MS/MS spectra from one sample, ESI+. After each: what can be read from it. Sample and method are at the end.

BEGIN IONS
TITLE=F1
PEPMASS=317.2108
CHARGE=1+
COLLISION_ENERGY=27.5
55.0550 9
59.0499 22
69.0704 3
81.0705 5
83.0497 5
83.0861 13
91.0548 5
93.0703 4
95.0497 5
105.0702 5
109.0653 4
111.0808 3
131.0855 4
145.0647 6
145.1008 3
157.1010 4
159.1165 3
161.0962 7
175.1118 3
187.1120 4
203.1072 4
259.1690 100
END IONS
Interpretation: Composition C20H29O3+; not identified further.
Peak formulas, by exact mass: 259.1690: C17H23O2+ (loss of C3H6O); 161.0962: C11H13O+; 145.0647: C10H9O+; 109.0653: C7H9O+; 105.0702: C8H9+; 95.0497: C6H7O+; 91.0548: C7H7+; 83.0861: C6H11+; 83.0497: C5H7O+; 81.0705: C6H9+; 59.0499: C3H7O+; 55.0550: C4H7+

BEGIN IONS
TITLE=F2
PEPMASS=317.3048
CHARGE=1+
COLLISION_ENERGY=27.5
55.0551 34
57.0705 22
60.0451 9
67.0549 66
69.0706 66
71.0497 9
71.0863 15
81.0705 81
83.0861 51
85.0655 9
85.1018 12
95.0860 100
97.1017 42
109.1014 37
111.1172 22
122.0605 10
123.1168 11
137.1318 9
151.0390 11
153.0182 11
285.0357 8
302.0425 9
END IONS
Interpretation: Likely formula C19H40O3 ([M+H]+, ion C19H41O3+). Class: Fatty Acyls.
Peak formulas, by exact mass: 137.1318: C10H17+; 123.1168: C9H15+; 111.1172: C8H15+; 109.1014: C8H13+; 97.1017: C7H13+; 95.0860: C7H11+; 85.1018: C6H13+; 85.0655: C5H9O+; 83.0861: C6H11+; 81.0705: C6H9+; 71.0863: C5H11+; 71.0497: C4H7O+; 69.0706: C5H9+; 67.0549: C5H7+; 57.0705: C4H9+; 55.0551: C4H7+

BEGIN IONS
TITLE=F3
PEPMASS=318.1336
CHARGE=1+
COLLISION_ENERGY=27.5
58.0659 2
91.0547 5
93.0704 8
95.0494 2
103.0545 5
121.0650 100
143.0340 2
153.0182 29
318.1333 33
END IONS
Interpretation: Composition C17H20NO5+; not identified further.
Peak formulas, by exact mass: 318.1333: C17H20NO5+ (precursor); 153.0182: C7H5O4+; 121.0650: C8H9O+; 103.0545: C8H7+; 93.0704: C7H9+; 91.0547: C7H7+

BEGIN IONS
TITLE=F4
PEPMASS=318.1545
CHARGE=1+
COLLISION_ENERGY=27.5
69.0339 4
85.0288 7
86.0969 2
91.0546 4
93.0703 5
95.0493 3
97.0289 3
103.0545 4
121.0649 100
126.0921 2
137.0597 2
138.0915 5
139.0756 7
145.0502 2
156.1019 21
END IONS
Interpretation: Composition C14H24NO7+; not identified further.
Peak formulas, by exact mass: 156.1019: C8H14NO2+; 139.0756: C8H11O2+; 138.0915: C8H12NO+; 121.0649: C8H9O+; 103.0545: C8H7+; 93.0703: C7H9+; 85.0288: C4H5O2+

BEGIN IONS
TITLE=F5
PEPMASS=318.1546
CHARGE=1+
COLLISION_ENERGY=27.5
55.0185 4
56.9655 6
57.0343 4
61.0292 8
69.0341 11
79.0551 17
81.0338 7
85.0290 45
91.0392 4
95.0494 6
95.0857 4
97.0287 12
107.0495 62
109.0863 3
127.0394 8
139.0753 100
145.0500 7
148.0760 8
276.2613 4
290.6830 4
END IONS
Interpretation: Likely formula C14H20O7 ([M+NH4]+, ion C14H24NO7+).
Peak formulas, by exact mass: 145.0500: C6H9O4+; 139.0753: C8H11O2+; 127.0394: C6H7O3+; 107.0495: C7H7O+; 97.0287: C5H5O2+; 95.0494: C6H7O+; 91.0392: C3H7O3+; 85.0290: C4H5O2+; 81.0338: C5H5O+; 79.0551: C6H7+; 69.0341: C4H5O+; 61.0292: C2H5O2+

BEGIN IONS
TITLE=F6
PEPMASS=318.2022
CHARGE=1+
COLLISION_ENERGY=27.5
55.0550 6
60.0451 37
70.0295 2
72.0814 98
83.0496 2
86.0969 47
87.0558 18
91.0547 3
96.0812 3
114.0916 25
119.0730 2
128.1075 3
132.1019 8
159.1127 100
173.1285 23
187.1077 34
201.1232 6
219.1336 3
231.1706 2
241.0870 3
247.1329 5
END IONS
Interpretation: Likely formula C14H27N3O5 ([M+H]+, ion C14H28N3O5+).
Peak formulas, by exact mass: 201.1232: C9H17N2O3+; 187.1077: C8H15N2O3+; 173.1285: C8H17N2O2+; 159.1127: C7H15N2O2+; 132.1019: C6H14NO2+; 114.0916: C6H12NO+; 87.0558: C3H7N2O+; 86.0969: C5H12N+; 72.0814: C4H10N+; 60.0451: C2H6NO+; 55.0550: C4H7+
Chance of each structure for C14H27N3O5 [M+H]+: Ser-Val-Leu, CC(C)CC(NC(=O)C(NC(=O)C(N)CO)C(C)C)C(=O)O, p=0.12; Ser-Leu-Val, CC(C)CC(NC(=O)C(N)CO)C(=O)NC(C(=O)O)C(C)C, p=0.06; Ser-Val-Ile, CCC(C)C(NC(=O)C(NC(=O)C(N)CO)C(C)C)C(=O)O, p=0.04; not listed, p=0.78

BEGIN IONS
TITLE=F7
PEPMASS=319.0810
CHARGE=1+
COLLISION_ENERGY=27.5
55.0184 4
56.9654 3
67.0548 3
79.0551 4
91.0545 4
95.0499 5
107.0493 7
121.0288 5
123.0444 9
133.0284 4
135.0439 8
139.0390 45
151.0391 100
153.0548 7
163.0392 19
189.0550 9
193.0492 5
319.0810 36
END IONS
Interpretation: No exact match. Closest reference: 3`,4,4`,5,7-Pentahydroxyflavan, Oc1cc(O)c2c(c1)OC(c1ccc(O)c(O)c1)CC2O ([M+H]+ 291.0863), shifted by +27.9949 (+CO). 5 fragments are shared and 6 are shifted. Ion C16H15O7+, neutral C16H14O7. The link is tentative.
Peak formulas, by exact mass: 319.0810: C16H15O7+ (precursor); 193.0492: C10H9O4+; 189.0550: C11H9O3+; 163.0392: C9H7O3+; 153.0548: C8H9O3+; 151.0391: C8H7O3+; 139.0390: C7H7O3+; 135.0439: C8H7O2+; 123.0444: C7H7O2+; 121.0288: C7H5O2+; 95.0499: C6H7O+; 91.0545: C7H7+; 67.0548: C5H7+; 55.0184: C3H3O+

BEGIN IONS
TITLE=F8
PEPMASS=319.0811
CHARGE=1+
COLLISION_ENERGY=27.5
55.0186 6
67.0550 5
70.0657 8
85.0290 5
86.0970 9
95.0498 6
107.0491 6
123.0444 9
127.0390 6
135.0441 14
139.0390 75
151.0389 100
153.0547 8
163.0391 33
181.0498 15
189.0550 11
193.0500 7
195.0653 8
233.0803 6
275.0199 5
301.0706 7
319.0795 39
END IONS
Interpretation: Likely formula C16H14O7 ([M+H]+, ion C16H15O7+).
Peak formulas, by exact mass: 319.0795: C16H15O7+ (precursor); 301.0706: C16H13O6+ (loss of H2O); 275.0199: C13H7O7+ (loss of C3H8); 233.0803: C13H13O4+ (loss of C3H2O3); 195.0653: C10H11O4+; 193.0500: C10H9O4+; 189.0550: C11H9O3+; 181.0498: C9H9O4+; 163.0391: C9H7O3+; 153.0547: C8H9O3+; 151.0389: C8H7O3+; 139.0390: C7H7O3+; 135.0441: C8H7O2+; 127.0390: C6H7O3+; 123.0444: C7H7O2+; 107.0491: C7H7O+; 95.0498: C6H7O+; 85.0290: C4H5O2+; 67.0550: C5H7+; 55.0186: C3H3O+
Chance of each structure for C16H14O7 [M+H]+: Oc1cc(O)c2c(c1)OC(c1cc(O)c3c(c1)OCO3)C(O)C2 (in silico), p=0.08; O=CC1(c2ccc(O)c(O)c2)Oc2cc(O)cc(O)c2CC1O, p=0.06; 2-methyl-2-(3,4,5-trihydroxyphenyl)chromene-3,5,7-triol, CC1(c2cc(O)c(O)c(O)c2)Oc2cc(O)cc(O)c2C=C1O, p=0.05; O=COc1ccc(C2Oc3cc(O)cc(O)c3CC2O)cc1O, p=0.03; not listed, p=0.78

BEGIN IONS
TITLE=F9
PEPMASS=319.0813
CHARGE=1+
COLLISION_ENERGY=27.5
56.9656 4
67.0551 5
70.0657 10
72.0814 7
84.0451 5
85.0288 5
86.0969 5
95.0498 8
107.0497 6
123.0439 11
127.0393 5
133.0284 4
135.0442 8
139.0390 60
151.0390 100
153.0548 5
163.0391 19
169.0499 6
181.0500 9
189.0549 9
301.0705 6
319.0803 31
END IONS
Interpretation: Likely formula C16H14O7 ([M+H]+, ion C16H15O7+).
Peak formulas, by exact mass: 319.0803: C16H15O7+ (precursor); 301.0705: C16H13O6+ (loss of H2O); 189.0549: C11H9O3+; 181.0500: C9H9O4+; 169.0499: C8H9O4+; 163.0391: C9H7O3+; 153.0548: C8H9O3+; 151.0390: C8H7O3+; 139.0390: C7H7O3+; 135.0442: C8H7O2+; 133.0284: C8H5O2+; 127.0393: C6H7O3+; 123.0439: C7H7O2+; 107.0497: C7H7O+; 95.0498: C6H7O+; 85.0288: C4H5O2+; 67.0551: C5H7+
Chance of each structure for C16H14O7 [M+H]+: Oc1cc(O)c2c(c1)OC(c1cc(O)c3c(c1)OCO3)C(O)C2 (in silico), p=0.08; O=CC1(c2ccc(O)c(O)c2)Oc2cc(O)cc(O)c2CC1O, p=0.06; 2-methyl-2-(3,4,5-trihydroxyphenyl)chromene-3,5,7-triol, CC1(c2cc(O)c(O)c(O)c2)Oc2cc(O)cc(O)c2C=C1O, p=0.05; O=COc1ccc(C2Oc3cc(O)cc(O)c3CC2O)cc1O, p=0.03; not listed, p=0.78

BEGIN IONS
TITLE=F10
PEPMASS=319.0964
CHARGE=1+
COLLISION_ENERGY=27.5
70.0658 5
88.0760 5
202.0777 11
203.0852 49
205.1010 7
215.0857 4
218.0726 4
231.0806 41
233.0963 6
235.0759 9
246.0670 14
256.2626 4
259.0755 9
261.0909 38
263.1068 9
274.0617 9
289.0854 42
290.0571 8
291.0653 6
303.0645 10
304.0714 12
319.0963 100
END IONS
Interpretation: Composition C20H15O4+; not identified further.
Peak formulas, by exact mass: 319.0963: C20H15O4+ (precursor); 303.0645: C19H11O4+ (loss of CH4); 291.0653: C18H11O4+ (loss of C2H4); 290.0571: C18H10O4+•; 289.0854: C19H13O3+ (loss of CH2O); 263.1068: C18H15O2+ (loss of C2O2); 261.0909: C18H13O2+ (loss of C2H2O2); 259.0755: C18H11O2+ (loss of C2H4O2); 246.0670: C17H10O2+•; 235.0759: C16H11O2+ (loss of C4H4O2); 233.0963: C17H13O+ (loss of C3H2O3); 231.0806: C17H11O+ (loss of C3H4O3); 215.0857: C17H11+; 205.1010: C16H13+; 203.0852: C16H11+; 202.0777: C16H10+•
Chance of each structure for C20H16O5 [M+H-H2O]+: Cc1c(CO)cc2ccc3c(c2c1-c1ccc2c(c1)OCO2)OCO3, p=0.27; Cc1cc2ccc3c(c2c(-c2ccc4c(c2)OCO4)c1CO)OCO3, p=0.09; not listed, p=0.64

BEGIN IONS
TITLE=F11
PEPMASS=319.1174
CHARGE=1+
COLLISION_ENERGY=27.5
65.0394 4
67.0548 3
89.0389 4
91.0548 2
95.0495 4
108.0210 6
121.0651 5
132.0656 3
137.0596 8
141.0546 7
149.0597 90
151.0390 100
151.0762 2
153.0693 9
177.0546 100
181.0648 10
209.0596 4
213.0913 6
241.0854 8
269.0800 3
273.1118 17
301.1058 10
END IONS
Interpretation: Likely formula C17H18O6 ([M+H]+, ion C17H19O6+).
Peak formulas, by exact mass: 273.1118: C16H17O4+ (loss of CH2O2); 241.0854: C15H13O3+ (loss of C2H6O3); 213.0913: C14H13O2+; 181.0648: C13H9O+; 177.0546: C10H9O3+; 153.0693: C12H9+; 151.0390: C8H7O3+; 149.0597: C9H9O2+; 141.0546: C7H9O3+; 137.0596: C8H9O2+; 121.0651: C8H9O+; 89.0389: C7H5+
Chance of each structure for C17H18O6 [M+H]+: COc1cc(C(=O)C(CO)c2ccc(O)c(OC)c2)ccc1O, p=0.41; Erone, COc1cc(C(=O)C(CO)Oc2ccccc2OC)ccc1O, p=0.18; COc1ccc(C(=O)C(O)Cc2ccc(O)c(OC)c2)c(O)c1, p=0.07; COc1ccc(O)c(C(=O)C(CO)c2ccc(OC)c(O)c2)c1, p=0.04; not listed, p=0.30

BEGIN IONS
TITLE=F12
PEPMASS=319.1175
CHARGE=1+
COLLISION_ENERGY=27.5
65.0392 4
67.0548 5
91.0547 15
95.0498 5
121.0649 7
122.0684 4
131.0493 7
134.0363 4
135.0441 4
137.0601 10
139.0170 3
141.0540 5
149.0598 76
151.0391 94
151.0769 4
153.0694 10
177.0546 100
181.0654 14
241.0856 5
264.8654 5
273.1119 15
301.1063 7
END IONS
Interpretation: Likely formula C17H18O6 ([M+H]+, ion C17H19O6+).
Peak formulas, by exact mass: 273.1119: C16H17O4+ (loss of CH2O2); 241.0856: C15H13O3+ (loss of C2H6O3); 181.0654: C13H9O+; 177.0546: C10H9O3+; 153.0694: C12H9+; 151.0391: C8H7O3+; 149.0598: C9H9O2+; 141.0540: C7H9O3+; 137.0601: C8H9O2+; 131.0493: C9H7O+; 121.0649: C8H9O+; 95.0498: C6H7O+; 91.0547: C7H7+; 67.0548: C5H7+; 65.0392: C5H5+
Chance of each structure for C17H18O6 [M+H]+: COc1cc(C(=O)C(CO)c2ccc(O)c(OC)c2)ccc1O, p=0.41; Erone, COc1cc(C(=O)C(CO)Oc2ccccc2OC)ccc1O, p=0.18; COc1ccc(C(=O)C(O)Cc2ccc(O)c(OC)c2)c(O)c1, p=0.07; COc1ccc(O)c(C(=O)C(CO)c2ccc(OC)c(O)c2)c1, p=0.04; not listed, p=0.30

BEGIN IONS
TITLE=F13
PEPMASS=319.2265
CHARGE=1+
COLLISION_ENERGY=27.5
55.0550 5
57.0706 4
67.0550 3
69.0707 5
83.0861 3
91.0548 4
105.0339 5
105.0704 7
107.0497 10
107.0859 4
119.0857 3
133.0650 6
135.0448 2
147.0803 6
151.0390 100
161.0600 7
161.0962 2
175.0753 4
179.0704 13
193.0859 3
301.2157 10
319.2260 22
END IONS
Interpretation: Level 3: related to the [M+H]+ ion of Ginkgolic acid, CCCCCCC=CCCCCCCCc1cccc(O)c1C(=O)O, with -C2H4 (-28.0313 Da). (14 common, 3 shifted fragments) Likely C20H30O3, observed as [M+H]+. Likely change: C2H4 fewer (chain two carbons shorter). The formula is firmer than the structure.
Peak formulas, by exact mass: 319.2260: C20H31O3+ (precursor); 301.2157: C20H29O2+ (loss of H2O); 193.0859: C11H13O3+; 179.0704: C10H11O3+; 175.0753: C11H11O2+; 161.0962: C11H13O+; 161.0600: C10H9O2+; 151.0390: C8H7O3+; 147.0803: C10H11O+; 135.0448: C8H7O2+; 133.0650: C9H9O+; 107.0497: C7H7O+; 105.0339: C7H5O+; 83.0861: C6H11+; 69.0707: C5H9+; 67.0550: C5H7+; 57.0706: C4H9+; 55.0550: C4H7+

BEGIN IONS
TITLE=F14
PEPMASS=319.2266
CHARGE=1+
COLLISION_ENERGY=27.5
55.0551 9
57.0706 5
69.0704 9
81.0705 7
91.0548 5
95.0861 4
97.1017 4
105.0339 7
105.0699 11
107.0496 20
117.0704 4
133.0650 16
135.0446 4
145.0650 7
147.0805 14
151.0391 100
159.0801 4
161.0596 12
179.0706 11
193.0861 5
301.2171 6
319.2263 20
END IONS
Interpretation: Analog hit: Ginkgolic acid ii | CCCCCCC=CCCCCCCCCCc1cccc(O)c1C(=O)O | [M+H]+ | delta -56.0626 | -C4H8. (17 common, 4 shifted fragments) Ion C20H31O3+, neutral C20H30O3. Likely change: C4H8 fewer (shorter chain). The scaffold is a hypothesis.
Peak formulas, by exact mass: 319.2263: C20H31O3+ (precursor); 301.2171: C20H29O2+ (loss of H2O); 193.0861: C11H13O3+; 179.0706: C10H11O3+; 161.0596: C10H9O2+; 159.0801: C11H11O+; 151.0391: C8H7O3+; 147.0805: C10H11O+; 145.0650: C10H9O+; 135.0446: C8H7O2+; 133.0650: C9H9O+; 117.0704: C9H9+; 107.0496: C7H7O+; 105.0339: C7H5O+; 97.1017: C7H13+; 95.0861: C7H11+; 91.0548: C7H7+; 69.0704: C5H9+; 57.0706: C4H9+; 55.0551: C4H7+

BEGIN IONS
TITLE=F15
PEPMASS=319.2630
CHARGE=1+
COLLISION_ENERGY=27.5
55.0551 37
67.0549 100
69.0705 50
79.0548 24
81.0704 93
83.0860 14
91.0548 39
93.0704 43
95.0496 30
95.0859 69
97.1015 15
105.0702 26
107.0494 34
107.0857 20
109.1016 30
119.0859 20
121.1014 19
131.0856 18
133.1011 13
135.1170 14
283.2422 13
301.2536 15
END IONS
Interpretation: Composition C21H35O2+; not identified further.
Peak formulas, by exact mass: 301.2536: C21H33O+ (loss of H2O); 283.2422: C21H31+ (loss of 2 H2O); 135.1170: C10H15+; 133.1011: C10H13+; 131.0856: C10H11+; 121.1014: C9H13+; 119.0859: C9H11+; 109.1016: C8H13+; 107.0857: C8H11+; 107.0494: C7H7O+; 105.0702: C8H9+; 97.1015: C7H13+; 95.0859: C7H11+; 95.0496: C6H7O+; 93.0704: C7H9+; 91.0548: C7H7+; 83.0860: C6H11+; 81.0704: C6H9+; 79.0548: C6H7+; 69.0705: C5H9+; 67.0549: C5H7+; 55.0551: C4H7+

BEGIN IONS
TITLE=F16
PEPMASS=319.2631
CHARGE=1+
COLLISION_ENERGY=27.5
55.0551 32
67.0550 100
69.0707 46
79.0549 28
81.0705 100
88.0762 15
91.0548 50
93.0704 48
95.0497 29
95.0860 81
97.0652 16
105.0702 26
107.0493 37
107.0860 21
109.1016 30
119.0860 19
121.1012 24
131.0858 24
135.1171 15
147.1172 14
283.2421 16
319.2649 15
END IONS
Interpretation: Composition C21H35O2+; not identified further.
Peak formulas, by exact mass: 319.2649: C21H35O2+ (precursor); 283.2421: C21H31+ (loss of 2 H2O); 147.1172: C11H15+; 135.1171: C10H15+; 131.0858: C10H11+; 121.1012: C9H13+; 119.0860: C9H11+; 109.1016: C8H13+; 107.0860: C8H11+; 107.0493: C7H7O+; 105.0702: C8H9+; 97.0652: C6H9O+; 95.0860: C7H11+; 95.0497: C6H7O+; 93.0704: C7H9+; 91.0548: C7H7+; 81.0705: C6H9+; 79.0549: C6H7+; 69.0707: C5H9+; 67.0550: C5H7+; 55.0551: C4H7+

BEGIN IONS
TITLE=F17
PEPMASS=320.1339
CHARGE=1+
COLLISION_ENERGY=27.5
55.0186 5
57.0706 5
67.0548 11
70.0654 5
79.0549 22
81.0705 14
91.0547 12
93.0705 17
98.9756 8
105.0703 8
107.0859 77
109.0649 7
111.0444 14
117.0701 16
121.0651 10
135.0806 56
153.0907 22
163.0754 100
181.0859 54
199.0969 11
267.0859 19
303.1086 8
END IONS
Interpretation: Composition C13H22NO8+; not identified further. Class: Carboxylic acids and derivatives.
Peak formulas, by exact mass: 303.1086: C13H19O8+ (loss of NH3); 267.0859: C13H15O6+ (loss of 2 H2O + NH3); 199.0969: C10H15O4+; 181.0859: C10H13O3+; 163.0754: C10H11O2+; 153.0907: C9H13O2+; 135.0806: C9H11O+; 121.0651: C8H9O+; 117.0701: C9H9+; 111.0444: C6H7O2+; 109.0649: C7H9O+; 107.0859: C8H11+; 105.0703: C8H9+; 93.0705: C7H9+; 91.0547: C7H7+; 81.0705: C6H9+; 79.0549: C6H7+; 67.0548: C5H7+; 57.0706: C4H9+; 55.0186: C3H3O+

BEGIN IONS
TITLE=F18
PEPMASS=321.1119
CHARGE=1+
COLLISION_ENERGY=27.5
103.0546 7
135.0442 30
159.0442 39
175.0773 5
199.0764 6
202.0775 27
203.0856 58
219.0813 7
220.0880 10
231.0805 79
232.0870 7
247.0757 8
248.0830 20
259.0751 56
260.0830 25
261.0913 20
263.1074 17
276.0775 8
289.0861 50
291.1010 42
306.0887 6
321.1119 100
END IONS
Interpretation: Composition C20H17O4+; not identified further.
Peak formulas, by exact mass: 321.1119: C20H17O4+ (precursor); 291.1010: C19H15O3+ (loss of CH2O); 289.0861: C19H13O3+ (loss of CH4O); 276.0775: C18H12O3+•; 263.1074: C18H15O2+ (loss of C2H2O2); 261.0913: C18H13O2+ (loss of C2H4O2); 260.0830: C18H12O2+•; 259.0751: C18H11O2+ (loss of C2H6O2); 248.0830: C17H12O2+•; 247.0757: C17H11O2+ (loss of C3H6O2); 231.0805: C17H11O+ (loss of C3H6O3); 220.0880: C16H12O+•; 219.0813: C16H11O+; 203.0856: C16H11+; 202.0775: C16H10+•; 199.0764: C13H11O2+; 159.0442: C10H7O2+; 135.0442: C8H7O2+; 103.0546: C8H7+

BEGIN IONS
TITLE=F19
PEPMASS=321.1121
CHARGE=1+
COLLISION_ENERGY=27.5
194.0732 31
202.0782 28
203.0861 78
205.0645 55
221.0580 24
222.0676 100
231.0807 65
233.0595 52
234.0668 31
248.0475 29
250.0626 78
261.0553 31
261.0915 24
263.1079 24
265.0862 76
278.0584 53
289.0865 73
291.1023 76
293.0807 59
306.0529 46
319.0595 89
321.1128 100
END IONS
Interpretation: Composition C20H17O4+; not identified further.
Peak formulas, by exact mass: 321.1128: C20H17O4+ (precursor); 293.0807: C18H13O4+ (loss of C2H4); 291.1023: C19H15O3+ (loss of CH2O); 289.0865: C19H13O3+ (loss of CH4O); 278.0584: C17H10O4+•; 265.0862: C17H13O3+ (loss of C3H4O); 263.1079: C18H15O2+ (loss of C2H2O2); 261.0915: C18H13O2+ (loss of C2H4O2); 261.0553: C17H9O3+ (loss of C3H8O); 250.0626: C16H10O3+•; 234.0668: C16H10O2+•; 233.0595: C16H9O2+ (loss of C4H8O2); 231.0807: C17H11O+ (loss of C3H6O3); 222.0676: C15H10O2+•; 205.0645: C15H9O+; 203.0861: C16H11+; 202.0782: C16H10+•; 194.0732: C14H10O+•

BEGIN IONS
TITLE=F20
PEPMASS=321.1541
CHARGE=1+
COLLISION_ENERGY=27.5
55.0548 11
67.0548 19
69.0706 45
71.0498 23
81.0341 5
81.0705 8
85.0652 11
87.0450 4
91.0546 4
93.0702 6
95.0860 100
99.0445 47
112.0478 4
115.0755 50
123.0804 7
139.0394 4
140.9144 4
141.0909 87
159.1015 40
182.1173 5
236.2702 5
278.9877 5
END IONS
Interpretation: Composition C14H25O8+; not identified further.
Peak formulas, by exact mass: 159.1015: C8H15O3+; 141.0909: C8H13O2+; 139.0394: C7H7O3+; 123.0804: C8H11O+; 115.0755: C6H11O2+; 99.0445: C5H7O2+; 95.0860: C7H11+; 93.0702: C7H9+; 91.0546: C7H7+; 87.0450: C4H7O2+; 85.0652: C5H9O+; 81.0705: C6H9+; 81.0341: C5H5O+; 71.0498: C4H7O+; 69.0706: C5H9+; 67.0548: C5H7+; 55.0548: C4H7+

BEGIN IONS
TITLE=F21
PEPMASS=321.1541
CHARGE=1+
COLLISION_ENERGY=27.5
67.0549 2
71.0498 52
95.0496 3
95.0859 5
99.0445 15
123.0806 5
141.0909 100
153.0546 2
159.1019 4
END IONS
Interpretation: Likely formula C14H24O8 ([M+H]+, ion C14H25O8+).
Peak formulas, by exact mass: 141.0909: C8H13O2+; 123.0806: C8H11O+; 99.0445: C5H7O2+; 95.0859: C7H11+; 71.0498: C4H7O+
Chance of each structure for C14H24O8 [M+H]+: CC(=O)CCC(=O)CCCOC1OC(CO)C(O)C(O)C1O (in silico), p=0.12; not listed, p=0.88

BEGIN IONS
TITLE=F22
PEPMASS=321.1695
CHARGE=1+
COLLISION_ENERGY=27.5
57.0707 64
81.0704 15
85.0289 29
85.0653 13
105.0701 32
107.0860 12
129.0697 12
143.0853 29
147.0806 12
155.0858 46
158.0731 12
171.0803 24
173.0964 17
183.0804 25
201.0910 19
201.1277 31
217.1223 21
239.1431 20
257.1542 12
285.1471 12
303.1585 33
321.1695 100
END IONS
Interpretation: Composition C18H25O5+; not identified further.
Peak formulas, by exact mass: 321.1695: C18H25O5+ (precursor); 303.1585: C18H23O4+ (loss of H2O); 257.1542: C17H21O2+ (loss of CH2O2 + H2O); 239.1431: C17H19O+ (loss of CH6O4); 217.1223: C14H17O2+; 201.1277: C14H17O+; 201.0910: C13H13O2+; 173.0964: C12H13O+; 171.0803: C12H11O+; 158.0731: C11H10O+•; 155.0858: C12H11+; 147.0806: C10H11O+; 143.0853: C11H11+; 129.0697: C10H9+; 107.0860: C8H11+; 105.0701: C8H9+; 85.0653: C5H9O+; 85.0289: C4H5O2+; 81.0704: C6H9+; 57.0707: C4H9+

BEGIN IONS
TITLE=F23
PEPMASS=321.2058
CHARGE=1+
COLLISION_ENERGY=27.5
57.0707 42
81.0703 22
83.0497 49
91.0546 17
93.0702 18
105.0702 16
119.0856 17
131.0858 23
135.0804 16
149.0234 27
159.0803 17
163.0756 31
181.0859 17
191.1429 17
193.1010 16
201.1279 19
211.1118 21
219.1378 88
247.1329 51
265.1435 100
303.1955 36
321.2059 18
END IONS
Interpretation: Composition C19H29O4+; not identified further.
Peak formulas, by exact mass: 321.2059: C19H29O4+ (precursor); 303.1955: C19H27O3+ (loss of H2O); 265.1435: C15H21O4+ (loss of C4H8); 247.1329: C15H19O3+ (loss of C4H10O); 219.1378: C14H19O2+; 201.1279: C14H17O+; 191.1429: C13H19O+; 181.0859: C10H13O3+; 163.0756: C10H11O2+; 159.0803: C11H11O+; 149.0234: C8H5O3+; 135.0804: C9H11O+; 131.0858: C10H11+; 119.0856: C9H11+; 105.0702: C8H9+; 93.0702: C7H9+; 91.0546: C7H7+; 83.0497: C5H7O+; 81.0703: C6H9+; 57.0707: C4H9+

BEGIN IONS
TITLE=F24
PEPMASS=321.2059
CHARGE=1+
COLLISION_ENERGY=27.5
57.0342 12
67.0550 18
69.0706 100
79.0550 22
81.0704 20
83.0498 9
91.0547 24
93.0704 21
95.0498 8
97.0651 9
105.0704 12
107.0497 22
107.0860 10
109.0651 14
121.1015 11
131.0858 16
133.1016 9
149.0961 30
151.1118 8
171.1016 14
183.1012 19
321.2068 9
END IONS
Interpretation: Composition C19H29O4+; not identified further.
Peak formulas, by exact mass: 321.2068: C19H29O4+ (precursor); 183.1012: C10H15O3+; 171.1016: C9H15O3+; 151.1118: C10H15O+; 149.0961: C10H13O+; 133.1016: C10H13+; 131.0858: C10H11+; 121.1015: C9H13+; 109.0651: C7H9O+; 107.0860: C8H11+; 107.0497: C7H7O+; 105.0704: C8H9+; 97.0651: C6H9O+; 95.0498: C6H7O+; 93.0704: C7H9+; 91.0547: C7H7+; 83.0498: C5H7O+; 81.0704: C6H9+; 79.0550: C6H7+; 69.0706: C5H9+; 67.0550: C5H7+; 57.0342: C3H5O+

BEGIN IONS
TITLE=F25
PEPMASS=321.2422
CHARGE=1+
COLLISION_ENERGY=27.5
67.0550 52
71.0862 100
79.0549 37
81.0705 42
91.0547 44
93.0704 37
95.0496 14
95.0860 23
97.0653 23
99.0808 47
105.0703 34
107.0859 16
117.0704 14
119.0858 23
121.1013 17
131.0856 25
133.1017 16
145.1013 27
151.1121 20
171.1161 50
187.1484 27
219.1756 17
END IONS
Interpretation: Composition C20H33O3+; not identified further.
Peak formulas, by exact mass: 219.1756: C15H23O+; 187.1484: C14H19+; 171.1161: C13H15+; 151.1121: C10H15O+; 145.1013: C11H13+; 133.1017: C10H13+; 131.0856: C10H11+; 121.1013: C9H13+; 119.0858: C9H11+; 117.0704: C9H9+; 107.0859: C8H11+; 105.0703: C8H9+; 99.0808: C6H11O+; 97.0653: C6H9O+; 95.0860: C7H11+; 95.0496: C6H7O+; 93.0704: C7H9+; 91.0547: C7H7+; 81.0705: C6H9+; 79.0549: C6H7+; 71.0862: C5H11+; 67.0550: C5H7+

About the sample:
Organism listed for the study: Ginkgo biloba
Acquired on: Q Exactive
Data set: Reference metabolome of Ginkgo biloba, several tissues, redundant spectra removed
